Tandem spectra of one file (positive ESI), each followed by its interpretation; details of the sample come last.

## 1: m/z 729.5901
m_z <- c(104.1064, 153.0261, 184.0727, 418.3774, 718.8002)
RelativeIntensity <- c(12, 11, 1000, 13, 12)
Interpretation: [M+H]+ of SM 36:2;O2, C41H81N2O6P (rule-based lipid annotation).
Peak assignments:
- m/z 184.0727 C5H15NO4P+

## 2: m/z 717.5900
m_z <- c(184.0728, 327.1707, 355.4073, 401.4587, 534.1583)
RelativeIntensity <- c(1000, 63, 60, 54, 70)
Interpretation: Lipid: SM 35:1;O2 (C40H81N2O6P, [M+H]+). Sum composition; the individual chains are not resolved.
Peak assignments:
- m/z 327.1707 C17H28O4P+
- m/z 184.0728 C5H15NO4P+

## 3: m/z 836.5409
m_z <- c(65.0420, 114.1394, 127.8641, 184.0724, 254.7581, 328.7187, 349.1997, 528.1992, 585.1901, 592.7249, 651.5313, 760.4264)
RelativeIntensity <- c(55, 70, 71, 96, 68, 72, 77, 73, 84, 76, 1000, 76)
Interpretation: [M+H]+ of PS 40:6, C46H78NO10P (rule-based lipid annotation).
Peak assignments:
- m/z 528.1992 C24H35NO10P+
- m/z 349.1997 C20H29O5+

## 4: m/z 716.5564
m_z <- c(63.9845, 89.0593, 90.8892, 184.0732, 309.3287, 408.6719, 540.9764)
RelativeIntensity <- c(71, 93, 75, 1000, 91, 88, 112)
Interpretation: ether phosphatidylcholine; PC O-32:2; C40H78NO7P; [M+H]+.
Peak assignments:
- m/z 184.0732 C5H15NO4P+

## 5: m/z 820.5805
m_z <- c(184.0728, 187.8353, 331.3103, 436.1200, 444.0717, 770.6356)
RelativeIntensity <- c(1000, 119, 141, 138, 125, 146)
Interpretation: The ion is best explained as C47H83NO8P+.
Peak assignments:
- m/z 184.0728 C5H15NO4P+

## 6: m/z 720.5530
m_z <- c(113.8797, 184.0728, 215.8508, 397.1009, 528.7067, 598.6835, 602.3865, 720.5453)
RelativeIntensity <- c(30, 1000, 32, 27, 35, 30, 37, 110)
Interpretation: Lipid: PC 31:0 (C39H78NO8P, [M+H]+). Only the total of carbons and double bonds is known.
Peak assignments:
- m/z 720.5453 C39H79NO8P+ precursor
- m/z 184.0728 C5H15NO4P+

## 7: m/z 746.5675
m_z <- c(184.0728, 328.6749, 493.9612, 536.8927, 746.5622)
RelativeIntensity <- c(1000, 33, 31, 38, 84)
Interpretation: Ion C41H81NO8P+, likely [M+H]+ of C41H80NO8P; structure open. Class: Glycerophospholipids. (p = 0.93).
Peak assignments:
- m/z 746.5622 C41H81NO8P+ precursor
- m/z 184.0728 C5H15NO4P+

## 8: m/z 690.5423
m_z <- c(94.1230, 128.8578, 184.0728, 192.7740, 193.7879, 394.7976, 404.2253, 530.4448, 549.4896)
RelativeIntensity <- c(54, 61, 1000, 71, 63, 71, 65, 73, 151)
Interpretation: [M+H]+ of PC O-30:1, C38H76NO7P (rule-based lipid annotation).
Peak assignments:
- m/z 184.0728 C5H15NO4P+

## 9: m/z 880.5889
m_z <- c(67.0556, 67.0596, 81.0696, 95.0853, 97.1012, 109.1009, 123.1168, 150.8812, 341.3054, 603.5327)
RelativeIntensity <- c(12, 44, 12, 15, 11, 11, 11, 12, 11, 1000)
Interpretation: Level 3: PI 36:2 | C45H83O13P | [M+NH4]+.
Peak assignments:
- m/z 603.5327 C39H71O4+

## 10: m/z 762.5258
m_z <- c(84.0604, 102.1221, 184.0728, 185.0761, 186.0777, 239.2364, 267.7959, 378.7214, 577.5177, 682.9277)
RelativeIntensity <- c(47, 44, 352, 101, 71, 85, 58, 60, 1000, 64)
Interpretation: [M+H]+ of PS 34:1, C40H76NO10P (rule-based lipid annotation).
Peak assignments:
- m/z 577.5177 C37H69O4+
- m/z 239.2364 C16H31O+

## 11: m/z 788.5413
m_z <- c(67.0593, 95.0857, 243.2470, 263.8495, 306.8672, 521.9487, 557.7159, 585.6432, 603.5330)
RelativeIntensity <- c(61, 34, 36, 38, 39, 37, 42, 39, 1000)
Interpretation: Composition C40H80NNaO10P+; not identified further. This ion alone may not settle the call. (p = 0.92).
Peak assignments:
- m/z 603.5330 C39H71O4+

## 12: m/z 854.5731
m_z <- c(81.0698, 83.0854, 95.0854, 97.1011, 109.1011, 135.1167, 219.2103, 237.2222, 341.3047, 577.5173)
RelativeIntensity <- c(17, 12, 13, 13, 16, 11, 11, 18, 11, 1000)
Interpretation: PI 34:1, C43H81O13P, [M+NH4]+; phosphatidylinositol by its class-specific fragments. Sum composition; the individual chains are not resolved.
Peak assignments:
- m/z 577.5173 C37H69O4+

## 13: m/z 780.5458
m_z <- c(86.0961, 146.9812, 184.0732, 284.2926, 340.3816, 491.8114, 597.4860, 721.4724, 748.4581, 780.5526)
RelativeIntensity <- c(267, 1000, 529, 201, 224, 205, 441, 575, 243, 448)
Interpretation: Ion C42H80NNaO8P+, likely [M+Na]+ of C42H80NO8P; structure open. Class: Glycerophospholipids. (p = 0.94).
Peak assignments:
- m/z 780.5526 C42H80NNaO8P+ precursor
- m/z 721.4724 C39H71NaO8P+ (C3H9N lost)
- m/z 597.4860 C39H65O4+
- m/z 284.2926 C18H38NO+
- m/z 146.9812 C2H5NaO4P+
- m/z 86.0961 C5H12N+

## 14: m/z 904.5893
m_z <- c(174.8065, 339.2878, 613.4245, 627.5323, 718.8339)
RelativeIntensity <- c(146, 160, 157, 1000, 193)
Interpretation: Fragments are those of a phosphatidylinositol. Mass fits PI 38:4, C47H83O13P, as [M+NH4]+.
Peak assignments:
- m/z 627.5323 C41H71O4+
- m/z 339.2878 C21H39O3+

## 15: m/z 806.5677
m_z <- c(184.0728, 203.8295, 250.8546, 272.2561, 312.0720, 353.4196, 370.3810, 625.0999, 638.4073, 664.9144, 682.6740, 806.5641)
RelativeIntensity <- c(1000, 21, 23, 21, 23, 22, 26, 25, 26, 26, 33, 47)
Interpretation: [M+H]+ of PC 38:6, C46H80NO8P (rule-based lipid annotation). Sum composition; the individual chains are not resolved.
Peak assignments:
- m/z 806.5641 C46H81NO8P+ precursor
- m/z 184.0728 C5H15NO4P+

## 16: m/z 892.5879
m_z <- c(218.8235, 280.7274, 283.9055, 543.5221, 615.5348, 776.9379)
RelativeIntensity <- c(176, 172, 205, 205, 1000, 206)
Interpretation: Formula only (level 4): ion C46H87NO13P+; adduct uncertain.

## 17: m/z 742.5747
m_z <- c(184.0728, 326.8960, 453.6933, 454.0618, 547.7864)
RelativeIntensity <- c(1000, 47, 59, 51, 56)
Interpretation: [M+H]+ of PC O-34:3, C42H80NO7P (rule-based lipid annotation). Sum composition; the individual chains are not resolved.
Peak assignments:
- m/z 184.0728 C5H15NO4P+

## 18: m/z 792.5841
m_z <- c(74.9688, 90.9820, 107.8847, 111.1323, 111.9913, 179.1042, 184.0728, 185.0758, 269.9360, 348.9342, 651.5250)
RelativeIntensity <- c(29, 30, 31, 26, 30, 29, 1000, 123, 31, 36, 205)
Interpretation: Unknown.

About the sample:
Organism or sample type: Homo sapiens
Mass spectrometer: Thermo Q Exactive Orbitrap
Study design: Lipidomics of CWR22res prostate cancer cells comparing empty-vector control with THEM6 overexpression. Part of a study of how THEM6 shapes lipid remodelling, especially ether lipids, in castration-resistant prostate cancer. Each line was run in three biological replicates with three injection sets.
Material: prostate cancer cells
Genotype: empty vector control
Strain: CWR22res
Extract: butanol-methanol 1:1
Run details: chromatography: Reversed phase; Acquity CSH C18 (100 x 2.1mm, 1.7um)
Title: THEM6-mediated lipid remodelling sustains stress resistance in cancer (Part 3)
